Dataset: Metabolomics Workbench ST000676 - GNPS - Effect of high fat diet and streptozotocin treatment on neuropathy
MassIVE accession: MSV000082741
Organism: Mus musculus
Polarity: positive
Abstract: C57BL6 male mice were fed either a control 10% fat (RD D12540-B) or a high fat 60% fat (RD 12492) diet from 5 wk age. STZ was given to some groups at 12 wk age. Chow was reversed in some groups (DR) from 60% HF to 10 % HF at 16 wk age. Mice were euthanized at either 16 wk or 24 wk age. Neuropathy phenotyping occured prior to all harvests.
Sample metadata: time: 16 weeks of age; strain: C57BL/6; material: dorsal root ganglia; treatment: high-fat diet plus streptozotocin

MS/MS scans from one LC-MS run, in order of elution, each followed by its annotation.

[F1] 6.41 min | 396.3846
310.348 [38] C21H44N+
336.361 [4] C23H46N+
340.356 [2] C22H46NO+
354.373 [23] C23H48NO+
396.383 [100] C25H50NO2+ precursor
Interpretation: Composition C25H50NO2+; not identified further. Confidence 0.95.

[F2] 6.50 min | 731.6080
125.000 [6] C2H6O4P+
184.073 [68] C5H15NO4P+
713.595 [13] C41H82N2O5P+
729.271 [6]
731.604 [100] C41H84N2O6P+ precursor
Interpretation: Lipid: SM 36:1;O2 (C41H83N2O6P, [M+H]+). Only the total of carbons and double bonds is known.

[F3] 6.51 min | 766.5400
184.073 [12] C5H15NO4P+
339.289 [11] C21H39O3+
625.518 [100] C41H69O4+
766.550 [97]
Interpretation: Composition C43H77NO8P+; not identified further. Class: Glycerophospholipids. Confidence 1.00.

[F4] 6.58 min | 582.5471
252.267 [8] C17H34N+
264.268 [41] C18H34N+
282.280 [6] C18H36NO+
534.528 [6]
546.527 [27] C36H68NO2+
564.534 [100] C36H70NO3+
582.545 [24] C36H72NO4+ precursor
Interpretation: [M+H]+ of Cer 36:1;O3, C36H71NO4. Confidence 0.97.

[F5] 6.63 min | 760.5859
86.097 [1] C5H12N+
125.000 [3] C2H6O4P+
184.072 [24] C5H15NO4P+
184.856 [2]
184.965 [1]
185.065 [2]
185.168 [2]
496.339 [2] C24H51NO7P+
504.345 [1] C26H51NO6P+
522.354 [1] C26H53NO7P+
577.519 [1] C37H69O4+
758.158 [8]
760.582 [100] C42H83NO8P+ precursor
Interpretation: PC 34:1, C42H82NO8P, [M+H]+; phosphatidylcholine by its class-specific fragments. Only the total of carbons and double bonds is known.

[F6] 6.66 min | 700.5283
292.300 [2] C20H38N+
311.258 [41] C19H35O3+
313.273 [13] C19H37O3+
337.272 [5] C21H37O3+
339.290 [4] C21H39O3+
364.261 [3]
388.261 [7] C20H39NO4P+
390.276 [25] C20H41NO4P+
434.270 [3]
559.509 [21] C37H67O3+
682.515 [2] C39H73NO6P+
700.528 [100] C39H75NO7P+ precursor
Interpretation: Ion C39H75NO7P+, likely [M+H]+ of C39H74NO7P; structure open. Class: Glycerophospholipids. Confidence 0.94.

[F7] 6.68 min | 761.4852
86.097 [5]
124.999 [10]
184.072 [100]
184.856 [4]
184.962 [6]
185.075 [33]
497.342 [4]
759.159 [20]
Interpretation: Not annotated.

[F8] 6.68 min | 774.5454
338.306 [2] C21H40NO2+
339.290 [14] C21H39O3+
385.274 [39] C25H37O3+
390.276 [20] C20H41NO4P+
508.280 [3] C27H43NO6P+
633.524 [12] C43H69O3+
756.539 [2]
774.547 [100] C45H77NO7P+ precursor
Interpretation: Ion C45H77NO7P+, likely [M+H]+ of C45H76NO7P; structure open. Class: Glycerophospholipids. Confidence 0.98.

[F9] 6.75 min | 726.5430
337.274 [15] C21H37O3+
339.289 [43] C21H39O3+
388.261 [22]
390.276 [8] C20H41NO4P+
462.298 [4] C23H45NO6P+
585.523 [43] C39H69O3+
708.530 [3] C41H75NO6P+
726.543 [100] C41H77NO7P+ precursor
Interpretation: Ion C41H77NO7P+, likely [M+H]+ of C41H76NO7P; structure open. Class: Glycerophospholipids. Confidence 0.99.

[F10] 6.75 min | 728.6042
264.268 [31] C18H34N+
282.279 [5] C18H36NO+
530.530 [20] C36H68NO+
532.543 [4] C36H70NO+
548.540 [65] C36H70NO2+
566.551 [10] C36H72NO3+
710.592 [100] C42H80NO7+
728.601 [32] C42H82NO8+ precursor
Interpretation: HexCer 18:1;O2/18:0, C42H81NO8, [M+H]+; hexosylceramide by its class-specific fragments.

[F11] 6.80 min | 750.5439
203.179 [4] C15H23+
269.227 [3] C20H29+
292.300 [3] C20H38N+
361.274 [70] C23H37O3+
387.290 [3] C25H39O3+
390.277 [52]
484.282 [8] C25H43NO6P+
609.525 [35] C41H69O3+
732.531 [5] C43H75NO6P+
750.543 [100] C43H77NO7P+ precursor
Interpretation: Ion C43H77NO7P+, likely [M+H]+ of C43H76NO7P; structure open. Class: Glycerophospholipids. Confidence 0.99.

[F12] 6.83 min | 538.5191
252.268 [7] C17H34N+
264.268 [79] C18H34N+
282.277 [11] C18H36NO+
283.047 [5]
502.497 [12] C34H64NO+
520.508 [100] C34H66NO2+
538.518 [20] C34H68NO3+ precursor
Interpretation: Cer 18:1;O2/16:0, C34H67NO3, [M+H]+; ceramide by its class-specific fragments. Double-bond positions are not determined.

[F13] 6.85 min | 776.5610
184.073 [3] C5H15NO4P+
361.271 [7] C23H37O3+
387.289 [25] C25H39O3+
388.261 [1]
389.304 [3] C25H41O3+
390.275 [11] C20H41NO4P+
416.292 [5]
510.297 [2] C27H45NO6P+
591.570 [5] C39H75O3+
635.540 [14] C43H71O3+
758.556 [2]
776.561 [100] C45H79NO7P+ precursor
Interpretation: Composition C45H79NO7P+; not identified further. Class: Glycerophospholipids. Confidence 0.99.

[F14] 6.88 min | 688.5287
299.257 [10] C18H35O3+
311.258 [10] C19H35O3+
313.273 [10] C19H37O3+
325.275 [15] C20H37O3+
339.285 [1]
364.262 [6]
376.264 [5] C26H34NO+
378.279 [6]
390.277 [7] C20H41NO4P+
434.274 [1]
448.286 [1]
547.506 [15] C36H67O3+
670.517 [2] C38H73NO6P+
688.527 [100] C38H75NO7P+ precursor
Interpretation: Ion C38H75NO7P+, likely [M+H]+ of C38H74NO7P; structure open. Class: Glycerophospholipids. Confidence 1.00.

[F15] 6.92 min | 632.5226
161.132 [3] C12H17+
261.219 [8] C18H29O+
263.234 [4]
335.257 [37] C21H35O3+
337.276 [51] C24H35N+•
339.289 [4] C21H39O3+
597.485 [47] C39H65O4+
615.499 [62] C39H67O5+
632.526 [100] C39H70NO5+ precursor
Interpretation: Composition C39H70NO5+; not identified further. Class: Glycerolipids. Confidence 1.00.

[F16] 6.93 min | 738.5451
280.301 [1] C19H38N+
293.284 [1] C20H37O+
361.272 [34] C23H37O3+
378.276 [17] C19H41NO4P+
484.281 [3] C25H43NO6P+
597.523 [10] C40H69O3+
738.542 [100] C42H77NO7P+ precursor
Interpretation: Ion C42H77NO7P+, likely [M+H]+ of C42H76NO7P; structure open. Class: Glycerophospholipids. Confidence 0.99.

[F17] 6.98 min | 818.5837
184.074 [5] C5H15NO4P+
633.583 [100] C41H77O4+
677.550 [20]
760.587 [21] C42H83NO8P+
818.592 [81] C44H85NO10P+ precursor
Interpretation: Ion C44H85NO10P+, likely [M+H]+ of C44H84NO10P; structure open. Class: Glycerophospholipids. Confidence 1.00.

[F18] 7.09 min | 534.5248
252.268 [10] C17H34N+
264.268 [95] C18H34N+
282.279 [16] C18H36NO+
504.513 [4] C34H66NO+
516.514 [15] C35H66NO+
534.525 [100] C35H68NO2+ precursor
Interpretation: Composition C35H68NO2+; not identified further. Class: Sphingolipids. Confidence 1.00.

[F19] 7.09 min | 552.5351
252.269 [21] C17H34N+
264.268 [100] C18H34N+
270.279 [5] C17H36NO+
282.279 [32] C18H36NO+
504.513 [10] C34H66NO+
516.514 [32] C35H66NO+
534.523 [93] C35H68NO2+
552.534 [28] C35H70NO3+ precursor
Interpretation: Head-group and chain ions give ceramide: Cer 18:1;O2/17:0, C35H69NO3, [M+H]+.

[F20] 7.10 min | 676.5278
211.205 [1] C14H27O+
229.216 [1] C14H29O2+
239.250 [1]
266.290 [1]
285.242 [22] C17H33O3+
294.311 [2]
307.295 [2]
313.273 [23] C19H37O3+
364.260 [14] C18H39NO4P+
392.290 [15] C20H43NO4P+
408.245 [3]
535.507 [15] C35H67O3+
676.524 [100] C37H75NO7P+ precursor
Interpretation: Ion C37H75NO7P+, likely [M+H]+ of C37H74NO7P; structure open. Class: Glycerophospholipids. Confidence 0.99.

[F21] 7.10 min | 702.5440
266.284 [7] C18H36N+
279.268 [9] C19H35O+
292.301 [5] C20H38N+
305.283 [4] C21H37O+
313.273 [80] C19H37O3+
339.289 [100] C21H39O3+
364.261 [80]
390.277 [66] C20H41NO4P+
436.282 [9] C21H43NO6P+
462.298 [14] C23H45NO6P+
561.524 [75] C37H69O3+
684.534 [13] C39H75NO6P+
700.296 [5]
702.542 [81] C39H77NO7P+ precursor
Interpretation: Ion C39H77NO7P+, likely [M+H]+ of C39H76NO7P; structure open. Class: Glycerophospholipids. Confidence 0.99.

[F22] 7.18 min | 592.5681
252.266 [6]
264.268 [33] C18H34N+
282.280 [5] C18H36NO+
328.318 [2]
562.558 [9] C37H72NO2+
574.557 [28] C38H72NO2+
592.565 [100] C38H74NO3+ precursor
Interpretation: Cer 18:1;O2/20:1, C38H73NO3, [M+H]+; ceramide by its class-specific fragments. Double-bond positions are not determined.

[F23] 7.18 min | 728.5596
265.252 [6] C18H33O+
292.299 [8] C20H38N+
305.283 [7] C21H37O+
339.288 [94] C21H39O3+
390.275 [100] C20H41NO4P+
462.297 [19] C23H45NO6P+
464.313 [5] C23H47NO6P+
587.538 [71] C39H71O3+
710.547 [11] C41H77NO6P+
728.557 [69] C41H79NO7P+ precursor
Interpretation: Ion C41H79NO7P+, likely [M+H]+ of C41H78NO7P; structure open. Class: Glycerophospholipids. Confidence 0.97.

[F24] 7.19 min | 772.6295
184.073 [9]
264.268 [19] C18H34N+
562.555 [9] C37H72NO2+
574.555 [42] C38H72NO2+
576.570 [6] C38H74NO2+
592.567 [52] C38H74NO3+
610.575 [6] C38H76NO4+
754.617 [100] C44H84NO8+
772.624 [66] C44H86NO9+ precursor
Interpretation: [M+H]+ of HexCer 38:1;O3, C44H85NO9. Confidence 0.98.

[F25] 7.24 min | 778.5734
387.287 [5] C25H39O3+
389.305 [24] C25H41O3+
390.277 [11]
392.291 [2] C20H43NO4P+
512.314 [2] C27H47NO6P+
637.556 [35] C43H73O3+
778.574 [100] C45H81NO7P+ precursor
Interpretation: Ion C45H81NO7P+, likely [M+H]+ of C45H80NO7P; structure open. Class: Glycerophospholipids. Confidence 0.99.

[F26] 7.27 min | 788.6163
125.000 [2] C2H6O4P+
184.073 [21] C5H15NO4P+
184.962 [1]
524.371 [2] C26H55NO7P+
786.099 [4]
788.614 [100] C44H87NO8P+ precursor
Interpretation: phosphatidylcholine; PC 36:1; C44H86NO8P; [M+H]+.

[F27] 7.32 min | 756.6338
264.269 [27] C18H34N+
282.279 [4] C18H36NO+
558.561 [18] C38H72NO+
576.571 [57] C38H74NO2+
594.582 [9] C38H76NO3+
738.624 [100] C44H84NO7+
756.633 [33] C44H86NO8+ precursor
Interpretation: Ion C44H86NO8+, likely [M+H]+ of C44H85NO8; structure open. Class: Sphingolipids. Confidence 0.98.

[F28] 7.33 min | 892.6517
264.268 [12] C18H34N+
589.553 [5] C39H73O3+
614.625 [9] C42H80NO+
632.632 [19] C42H82NO2+
650.634 [4]
707.608 [5]
794.687 [82] C48H92NO7+
810.600 [16] C47H86O8S+•
812.696 [24] C48H94NO8+
874.636 [6]
892.642 [100]
Interpretation: Ion C48H94NO11S+, likely [M+H]+ of C48H93NO11S; structure open. Class: Sphingolipids. Confidence 0.97.

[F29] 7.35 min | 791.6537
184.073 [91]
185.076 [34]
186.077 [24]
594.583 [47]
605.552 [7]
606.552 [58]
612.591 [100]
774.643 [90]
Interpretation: Unknown.

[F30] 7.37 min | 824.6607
264.268 [10] C18H34N+
614.590 [5] C41H76NO2+
626.586 [31] C42H76NO2+
644.596 [39] C42H78NO3+
662.606 [4] C42H80NO4+
683.589 [7]
806.649 [100] C48H88NO8+
824.655 [56] C48H90NO9+ precursor
Interpretation: Ion C48H90NO9+, likely [M+H]+ of C48H89NO9; structure open. Class: Sphingolipids. Confidence 0.99.

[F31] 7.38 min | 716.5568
280.299 [4] C19H38N+
293.284 [4] C20H37O+
325.275 [5] C20H37O3+
326.377 [3] C22H48N+
339.290 [85] C21H39O3+
378.277 [46]
462.296 [7] C23H45NO6P+
575.539 [27] C38H71O3+
698.543 [5] C40H77NO6P+
716.558 [100] C40H79NO7P+ precursor
Interpretation: Ion C40H79NO7P+, likely [M+H]+ of C40H78NO7P; structure open. Class: Glycerophospholipids. Confidence 1.00.

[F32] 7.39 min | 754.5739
339.288 [9] C21H39O3+
362.279 [2] C19H41NO3P+
363.285 [2]
364.261 [4]
365.304 [13] C23H41O3+
367.319 [2] C23H43O3+
390.276 [6]
391.322 [10]
416.294 [4] C22H43NO4P+
613.554 [36] C41H73O3+
736.566 [1] C43H79NO6P+
754.574 [100] C43H81NO7P+ precursor
Interpretation: [M+H]+ of PE O-38:4, C43H80NO7P. Confidence 0.99.

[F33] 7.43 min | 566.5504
252.268 [7] C17H34N+
264.269 [71] C18H34N+
282.279 [11] C18H36NO+
530.528 [12] C36H68NO+
548.540 [100] C36H70NO2+
566.550 [25] C36H72NO3+ precursor
Interpretation: ceramide; Cer 18:1;O2/18:0; C36H71NO3; [M+H]+. Double-bond positions are not determined.
